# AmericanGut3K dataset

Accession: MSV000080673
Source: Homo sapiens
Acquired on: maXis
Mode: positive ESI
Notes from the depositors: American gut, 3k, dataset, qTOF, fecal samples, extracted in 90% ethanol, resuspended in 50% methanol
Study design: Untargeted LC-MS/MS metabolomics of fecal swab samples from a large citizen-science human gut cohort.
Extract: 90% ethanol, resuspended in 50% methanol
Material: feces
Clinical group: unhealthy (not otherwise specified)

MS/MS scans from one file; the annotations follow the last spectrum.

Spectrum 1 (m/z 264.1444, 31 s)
84.080 12.15 C5H10N+
86.097 14.99 C5H12N+
97.024 7.02
131.054 17.83
152.073 8.16
183.110 6.83
190.070 7.21 C7H12NO5+
200.129 57.67 C10H18NO3+
218.144 11.96
228.123 24.48 C11H18NO4+
246.086 8.54
246.134 100.00 C11H20NO5+
247.138 18.41
264.146 27.91 C11H22NO6+ precursor
Spectrum 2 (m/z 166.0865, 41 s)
103.052 4.43
120.015 11.81
120.081 100.00 C8H10N+
121.016 4.51
121.083 6.07
166.087 54.54 C9H12NO2+ precursor
Spectrum 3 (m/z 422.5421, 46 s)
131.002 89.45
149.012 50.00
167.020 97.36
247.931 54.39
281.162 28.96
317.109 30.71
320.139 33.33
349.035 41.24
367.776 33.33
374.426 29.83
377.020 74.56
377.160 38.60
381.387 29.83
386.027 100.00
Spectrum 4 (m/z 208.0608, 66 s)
144.044 12.34 C9H6NO+
162.055 100.00 C9H8NO2+
163.059 11.99
163.097 4.49
190.050 26.51 C10H8NO3+
208.062 15.72 C10H10NO4+ precursor
Spectrum 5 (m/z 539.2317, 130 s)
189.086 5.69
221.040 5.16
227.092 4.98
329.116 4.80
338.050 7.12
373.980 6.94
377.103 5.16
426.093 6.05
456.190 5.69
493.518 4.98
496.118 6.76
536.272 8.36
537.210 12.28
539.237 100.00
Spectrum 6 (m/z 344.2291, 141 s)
89.060 41.24 C4H9O2+
133.086 34.96 C6H13O3+
177.110 17.25
327.202 100.00 C14H31O8+
328.206 13.96
344.229 6.73 C14H34NO8+ precursor
Spectrum 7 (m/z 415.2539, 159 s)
87.044 4.06 C4H7O2+
89.060 82.08 C4H9O2+
133.086 100.00 C6H13O3+
134.090 4.93
177.112 48.97 C8H17O4+
221.138 15.21 C10H21O5+
265.163 4.52
327.203 6.23
371.228 8.33 C16H35O9+
415.254 97.22 C18H39O10+ precursor
Spectrum 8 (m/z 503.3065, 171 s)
87.044 6.85 C4H7O2+
89.060 74.22 C4H9O2+
131.071 4.57 C6H11O3+
133.086 100.00 C6H13O3+
134.090 6.63
177.112 58.94 C8H17O4+
178.115 5.43
221.139 18.93 C10H21O5+
265.165 9.04 C12H25O6+
283.175 4.41 C12H27O7+
309.191 4.64
415.251 5.98
459.280 6.00
503.307 98.19 C22H47O12+ precursor
Spectrum 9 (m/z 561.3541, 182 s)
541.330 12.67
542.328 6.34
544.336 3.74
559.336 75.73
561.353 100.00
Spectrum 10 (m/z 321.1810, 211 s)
83.086 10.53 C6H11+
108.080 21.37 C7H10N+
126.091 32.13 C7H12NO+
136.076 31.67 C8H10NO+
150.091 40.36 C9H12NO+
168.102 100.00 C9H14NO2+
169.103 8.84
178.087 38.67
196.097 55.66 C10H14NO3+
275.174 25.10
293.186 31.27 C16H25N2O3+
303.171 70.90
304.172 10.47
321.181 76.61 C17H25N2O4+ precursor
Spectrum 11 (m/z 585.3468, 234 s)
87.044 9.74 C4H7O2+
89.060 20.01 C4H9O2+
133.086 30.64 C6H13O3+
177.114 8.62
197.115 7.63
215.127 100.00 C11H19O4+
216.135 11.09
221.139 8.80
259.151 14.67
301.849 5.46
303.183 11.09
567.337 31.86 C27H51O12+
568.339 12.56
585.348 16.55 C27H53O13+ precursor
Spectrum 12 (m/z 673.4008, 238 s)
89.060 19.80 C4H9O2+
133.086 17.30 C6H13O3+
197.118 6.15 C11H17O3+
215.128 100.00 C11H19O4+
216.130 13.20
217.135 6.60
259.154 18.43 C13H23O5+
303.182 17.46
347.209 8.20
391.238 5.31
479.285 5.84 C23H43O10+
655.390 28.98 C31H59O14+
656.391 11.46
673.395 19.96 C31H61O15+ precursor
Spectrum 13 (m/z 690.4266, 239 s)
89.060 8.58 C4H9O2+
133.084 13.40
197.115 3.67
215.127 73.97 C11H19O4+
216.130 10.12
259.153 9.16
260.157 5.72
303.181 10.35 C15H27O6+
347.209 4.71
655.389 7.15 C31H59O14+
656.394 4.71
673.402 14.10 C31H61O15+
674.404 3.13
690.426 100.00 C31H64NO15+ precursor
Spectrum 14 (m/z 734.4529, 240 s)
89.060 7.23 C4H9O2+
133.085 7.84 C6H13O3+
177.113 3.66
215.128 56.15 C11H19O4+
216.132 6.09
241.144 3.44 C13H21O4+
259.150 7.45
303.182 11.38 C18H25NO3+•
347.210 5.67
644.015 7.03
699.416 3.50 C33H63O15+
717.425 8.07 C33H65O16+
718.432 4.41
734.454 100.00 C33H68NO16+ precursor
Spectrum 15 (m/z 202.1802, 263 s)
90.057 8.12
156.175 5.80 C10H22N+
157.176 8.70
174.186 59.72 C10H24NO+
184.169 11.30 C11H22NO+
185.039 4.64
202.179 100.00 C11H24NO2+ precursor
Spectrum 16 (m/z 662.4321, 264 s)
89.061 9.80 C4H9O2+
133.087 11.69 C6H13O3+
143.107 100.00 C8H15O2+
144.110 8.21
177.114 7.55
187.125 5.81
645.408 12.27
659.372 4.21
660.380 9.22
662.431 65.14 C30H64NO14+ precursor
Spectrum 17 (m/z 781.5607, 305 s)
171.138 25.10 C10H19O2+
215.179 5.86 C16H23+
309.258 40.75 C23H33+
310.262 11.69
319.241 4.84
337.254 10.75 C24H33O+
355.264 49.78 C24H35O2+
356.265 14.01
373.274 61.67 C24H37O3+
374.277 15.78
391.284 100.00 C24H39O4+
392.289 26.76
778.515 13.88
779.520 7.51
Spectrum 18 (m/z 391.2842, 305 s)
145.102 18.26 C11H13+
147.117 5.79
149.133 7.13 C11H17+
199.148 7.90 C15H19+
201.164 6.46 C15H21+
215.178 8.76
309.258 71.97 C23H33+
310.261 16.44
337.253 22.39 C24H33O+
355.263 97.51 C24H35O2+
356.266 20.85
373.273 100.00 C24H37O3+
374.277 23.65
391.284 24.65 C24H39O4+ precursor
Spectrum 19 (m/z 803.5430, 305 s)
391.285 5.50 C24H39O4+
392.287 5.66
413.266 100.00 C24H38NaO4+
414.270 28.12
415.275 4.37
803.546 11.51 C48H76NaO8+ precursor
Spectrum 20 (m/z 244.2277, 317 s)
124.079 6.64
174.091 5.57
184.205 8.56 C12H26N+
185.205 5.78
202.173 7.07
202.216 100.00 C12H28NO+
203.228 5.57
216.117 4.71
244.229 37.26 C14H30NO2+ precursor

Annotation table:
1 (264.1444): C11H22NO6+; most likely C11H21NO6 as [M+H]+. No structure assigned. Class: Carboxylic acids and derivatives. Estimated probability 0.94.
Ranked candidates for C11H21NO6 [M+H]+: CC(C)CC(NCC(=O)C(O)C(O)CO)C(=O)O 0.19; CC(C)CC(NCC1(O)OCC(O)C1O)C(=O)O (in silico) 0.11; CCC(C)C(NCC(=O)C(O)C(O)CO)C(=O)O 0.04; not listed 0.66
2 (166.0865): The ion is C9H12NO2+. Estimated probability 0.99.
Ranked candidates: Cinnamic acid, O=C(O)C=Cc1ccccc1 as [M+NH4]+ 0.29; Phenylalanine, NC(Cc1ccccc1)C(=O)O as [M+H]+ 0.12; not listed 0.59
3 (422.5421): No annotation.
4 (208.0608): C10H10NO4+; most likely C10H9NO4 as [M+H]+. No structure assigned. Estimated probability 0.97.
Ranked candidates for C10H9NO4 [M+H]+: 2-(6-hydroxy-2-oxo-1,3-dihydroindol-3-yl)acetic acid, O=C(O)CC1C(=O)Nc2cc(O)ccc21 0.08; 2-(7-hydroxy-2-oxo-1,3-dihydroindol-3-yl)acetic acid, O=C(O)CC1C(=O)Nc2c(O)cccc21 0.07; 2-(5-hydroxy-2-oxo-1,3-dihydroindol-3-yl)acetic acid, O=C(O)CC1C(=O)Nc2ccc(O)cc21 (in silico) 0.05; not listed 0.80
5 (539.2317): No annotation.
6 (344.2291): Best structure, with high confidence: heptaethylene glycol, OCCOCCOCCOCCOCCOCCOCCO (C14H30O8, [M+NH4]+). Class: Organooxygen compounds.
Ranked candidates for C14H30O8 [M+NH4]+: heptaethylene glycol, OCCOCCOCCOCCOCCOCCOCCO 0.97; not listed 0.03
7 (415.2539): C18H38O10, seen as [M+H]+. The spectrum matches Nonaethylene glycol, OCCOCCOCCOCCOCCOCCOCCOCCOCCO (MSI level 2). (Organic oxygen compounds > Organooxygen compounds)
8 (503.3065): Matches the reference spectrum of undecaethylene glycol. Formula C22H46O12, ion [M+H]+, structure OCCOCCOCCOCCOCCOCCOCCOCCOCCOCCOCCO. Compound class: Organic oxygen compounds > Organooxygen compounds.
9 (561.3541): No confident match or formula.
10 (321.1810): C17H25N2O4+; most likely C17H24N2O4 as [M+H]+. No structure assigned. Estimated probability 0.91.
11 (585.3468): C27H53O13+; most likely C27H52O13 as [M+H]+. No structure assigned. Estimated probability 0.91.
Ranked candidates for C27H52O13 [M+H]+: O=C(O)CCCCCCCC(=O)OCCOCCOCCOCCOCCOCCOCCOCCOCCO (in silico) 0.17; O=C(CCCCCCCC(=O)OCCOCCOCCOCCOCCO)OCCOCCOCCOCCO (in silico) 0.04; not listed 0.79
12 (673.4008): C31H61O15+; most likely C31H60O15 as [M+H]+. No structure assigned.
Ranked candidates for C31H60O15 [M+H]+: O=C(O)CCCCCCCC(=O)OCCOCCOCCOCCOCCOCCOCCOCCOCCOCCOCCO (in silico) 0.22; not listed 0.78
13 (690.4266): C31H64NO15+; most likely C31H60O15 as [M+NH4]+. No structure assigned. Estimated probability 0.92.
Ranked candidates for C31H60O15 [M+NH4]+: O=C(O)CCCCCCCC(=O)OCCOCCOCCOCCOCCOCCOCCOCCOCCOCCOCCO (in silico) 0.19; not listed 0.81
14 (734.4529): The ion is C33H68NO16+.
15 (202.1802): C11H24NO2+; most likely C11H23NO2 as [M+H]+. No structure assigned. Estimated probability 0.95.
Ranked candidates for C11H23NO2 [M+H]+: CCCCCCCCN(C=O)CCO (in silico) 0.18; not listed 0.82
16 (662.4321): The ion is C30H64NO14+. Estimated probability 0.96.
17 (781.5607): The ion is C48H77O8+. Class: Steroids and steroid derivatives. Estimated probability 1.00.
18 (391.2842): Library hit: 12-Ketolithocholic acid; C24H38O4; [M+H]+; CC(CCC(=O)O)C1CCC2C3CCC4CC(O)CCC4(C)C3CC(=O)C12C. Belongs to Steroids and steroid derivatives.
19 (803.5430): The ion is C48H76NaO8+. Class: Steroids and steroid derivatives.
20 (244.2277): C14H30NO2+; most likely C14H29NO2 as [M+H]+. No structure assigned.
Ranked candidates for C14H29NO2 [M+H]+: N-(12-hydroxydodecyl)acetamide, CC(=O)NCCCCCCCCCCCCO 0.11; not listed 0.89
